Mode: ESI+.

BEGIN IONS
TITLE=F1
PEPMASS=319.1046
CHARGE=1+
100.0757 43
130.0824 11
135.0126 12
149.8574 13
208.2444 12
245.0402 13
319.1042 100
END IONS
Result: No confident match or formula. RT = 0.7 min

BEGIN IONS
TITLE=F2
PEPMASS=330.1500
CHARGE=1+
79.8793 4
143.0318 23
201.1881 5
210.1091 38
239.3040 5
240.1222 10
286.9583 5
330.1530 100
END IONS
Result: Ion C13H25NNaO7+, likely [M+Na]+ of C13H25NO7; structure open. Estimated probability 0.94. RT = 1.0 min

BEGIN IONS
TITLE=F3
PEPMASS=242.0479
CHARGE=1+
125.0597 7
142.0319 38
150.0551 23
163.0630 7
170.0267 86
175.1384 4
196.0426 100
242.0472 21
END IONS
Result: Best ion formula, uncertain: C10H12NO4S+. Estimated probability 0.78. RT = 1.1 min

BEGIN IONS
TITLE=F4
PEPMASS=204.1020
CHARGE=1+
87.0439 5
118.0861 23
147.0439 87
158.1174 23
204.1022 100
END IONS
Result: The ion is C12H14NO2+. Estimated probability 0.95. RT = 1.2 min

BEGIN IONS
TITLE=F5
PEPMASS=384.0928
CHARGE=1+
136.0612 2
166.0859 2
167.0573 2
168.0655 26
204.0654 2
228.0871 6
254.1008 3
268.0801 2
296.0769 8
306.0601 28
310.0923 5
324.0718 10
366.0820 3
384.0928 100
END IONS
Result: Ion C16H18NO10+; neutral C16H17NO10, RDBE 9; structure open. RT = 1.5 min

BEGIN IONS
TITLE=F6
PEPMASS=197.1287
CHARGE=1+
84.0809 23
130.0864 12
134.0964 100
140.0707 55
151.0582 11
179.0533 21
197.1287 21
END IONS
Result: The ion is C10H17N2O2+. Likely class: Carboxylic acids and derivatives. Possibly formed in the source. Estimated probability 1.00. RT = 1.6 min

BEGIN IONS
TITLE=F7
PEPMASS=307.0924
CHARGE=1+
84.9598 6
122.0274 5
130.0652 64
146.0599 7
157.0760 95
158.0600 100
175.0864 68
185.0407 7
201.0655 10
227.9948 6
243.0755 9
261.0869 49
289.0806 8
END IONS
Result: Ion C14H15N2O6+, likely [M+H]+ of C14H14N2O6; structure open. Estimated probability 0.98. RT = 1.8 min

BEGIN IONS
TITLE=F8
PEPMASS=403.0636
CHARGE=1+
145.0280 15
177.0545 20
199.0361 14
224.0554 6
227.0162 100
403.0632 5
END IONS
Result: Ion C17H16NaO10+, likely [M+Na]+ of C17H16O10; structure open. Estimated probability 0.98. RT = 1.8 min

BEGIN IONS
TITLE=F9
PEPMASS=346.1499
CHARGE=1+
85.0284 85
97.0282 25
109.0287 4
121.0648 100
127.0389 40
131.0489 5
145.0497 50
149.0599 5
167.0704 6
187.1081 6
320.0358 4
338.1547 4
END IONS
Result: Ion C15H24NO8+, likely [M+NH4]+ of C15H20O8; structure open. Estimated probability 0.97. RT = 1.9 min.
Chance of each structure for C15H20O8 [M+NH4]+: 3-phenyllactyl-glucose, O=C(OC1OC(CO)C(O)C(O)C1O)C(O)Cc1ccccc1 (0.14); O=C(O)C(Cc1ccccc1)OC1OC(CO)C(O)C(O)C1O (in silico) (0.06); O=C(O)C(COC1OC(CO)C(O)C(O)C1O)c1ccccc1 (0.03); none of these (0.77)

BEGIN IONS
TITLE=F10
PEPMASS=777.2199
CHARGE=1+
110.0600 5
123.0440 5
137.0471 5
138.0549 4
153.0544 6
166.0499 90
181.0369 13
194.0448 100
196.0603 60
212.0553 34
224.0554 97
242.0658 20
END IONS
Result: Unknown. RT = 2.0 min

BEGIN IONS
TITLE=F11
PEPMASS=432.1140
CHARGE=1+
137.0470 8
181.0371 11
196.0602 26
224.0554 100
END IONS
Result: The ion is C17H22NO12+. Likely class: Organooxygen compounds. Estimated probability 0.98. RT = 2.3 min

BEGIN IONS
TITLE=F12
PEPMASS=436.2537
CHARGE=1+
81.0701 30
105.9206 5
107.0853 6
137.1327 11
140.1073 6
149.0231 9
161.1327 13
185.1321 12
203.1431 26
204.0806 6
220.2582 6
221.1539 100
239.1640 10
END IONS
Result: Ion C20H38NO9+, likely [M+NH4]+ of C20H34O9; structure open. Estimated probability 0.97. RT = 2.6 min.
Chance of each structure for C20H34O9 [M+NH4]+: CCC=CCC=CCC(O)C(CCCC(=O)O)OC1OC(CO)C(O)C(O)C1O (0.12); CC(C)(OC1OC(CO)C(O)C(O)C1O)C1CCC2(CO)C(O)CCC(=O)C2C1 (0.05); none of these (0.83)

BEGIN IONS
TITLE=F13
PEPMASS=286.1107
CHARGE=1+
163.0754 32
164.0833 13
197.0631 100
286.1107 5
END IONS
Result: Best formula C13H19NO4S as [M+H]+; not identified further. RT = 2.7 min

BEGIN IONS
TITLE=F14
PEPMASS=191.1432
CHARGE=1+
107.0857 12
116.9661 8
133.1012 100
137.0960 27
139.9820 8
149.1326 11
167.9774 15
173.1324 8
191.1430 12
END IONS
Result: The ion is C13H19O+. Estimated probability 1.00. RT = 2.7 min

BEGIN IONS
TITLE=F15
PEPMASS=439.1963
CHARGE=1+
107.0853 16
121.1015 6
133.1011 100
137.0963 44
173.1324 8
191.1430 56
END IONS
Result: The ion is C22H31O9+. Estimated probability 0.94. RT = 3.0 min

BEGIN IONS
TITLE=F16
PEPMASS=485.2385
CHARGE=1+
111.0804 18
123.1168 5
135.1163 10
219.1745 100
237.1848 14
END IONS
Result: The ion is C24H37O10+. Likely class: Prenol lipids. Estimated probability 0.95. RT = 3.1 min

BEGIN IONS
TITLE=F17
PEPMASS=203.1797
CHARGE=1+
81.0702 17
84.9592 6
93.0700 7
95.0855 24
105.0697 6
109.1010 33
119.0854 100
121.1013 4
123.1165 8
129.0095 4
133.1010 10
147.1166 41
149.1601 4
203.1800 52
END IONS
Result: The ion is C15H23+. Estimated probability 1.00. RT = 3.2 min

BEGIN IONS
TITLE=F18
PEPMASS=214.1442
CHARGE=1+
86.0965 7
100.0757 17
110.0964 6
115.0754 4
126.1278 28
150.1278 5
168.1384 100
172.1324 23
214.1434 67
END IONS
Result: Ion C11H20NO3+, likely [M+H]+ of C11H19NO3; structure open. Likely class: Carboxylic acids and derivatives. Estimated probability 0.96. RT = 3.3 min.
Chance of each structure for C11H19NO3 [M+H]+: 4-methyl-2-[[(Z)-4-oxopent-2-en-2-yl]amino]pentanoic acid, CC(=O)C=C(C)NC(CC(C)C)C(=O)O (0.30); CCC(C)C(NC(C)=CC(C)=O)C(=O)O (in silico) (0.03); none of these (0.67)

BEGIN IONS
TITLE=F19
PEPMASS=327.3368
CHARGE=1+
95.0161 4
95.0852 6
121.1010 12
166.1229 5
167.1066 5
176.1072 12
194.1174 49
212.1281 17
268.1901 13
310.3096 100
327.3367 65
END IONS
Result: Ion C20H43N2O+, likely [M+H]+ of C20H42N2O; structure open. Estimated probability 0.91. RT = 5.1 min

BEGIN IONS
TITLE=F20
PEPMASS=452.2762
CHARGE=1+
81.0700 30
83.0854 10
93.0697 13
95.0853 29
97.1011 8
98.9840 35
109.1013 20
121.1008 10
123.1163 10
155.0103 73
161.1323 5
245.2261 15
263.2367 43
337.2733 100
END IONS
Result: The ion is C21H43NO7P+. Estimated probability 0.99. RT = 5.2 min

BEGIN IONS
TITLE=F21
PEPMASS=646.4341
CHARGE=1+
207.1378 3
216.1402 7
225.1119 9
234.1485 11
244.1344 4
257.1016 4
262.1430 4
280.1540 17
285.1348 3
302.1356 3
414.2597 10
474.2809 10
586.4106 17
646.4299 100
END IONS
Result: Unassigned. RT = 5.9 min

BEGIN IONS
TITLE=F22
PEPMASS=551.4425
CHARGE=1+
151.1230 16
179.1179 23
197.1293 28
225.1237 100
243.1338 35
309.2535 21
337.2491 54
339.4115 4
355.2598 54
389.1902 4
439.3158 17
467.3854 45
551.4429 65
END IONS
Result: Best ion formula, uncertain: C32H59N2O5+. Likely class: Carboxylic acids and derivatives. Estimated probability 0.76. RT = 6.0 min

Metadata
Species: Zea mays, Bacillus subtilis
Instrument: Q-Exactive
Preparation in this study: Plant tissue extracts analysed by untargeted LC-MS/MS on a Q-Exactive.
Material: root
Time: time point T4
Title: Corn Time Laps II
Tags: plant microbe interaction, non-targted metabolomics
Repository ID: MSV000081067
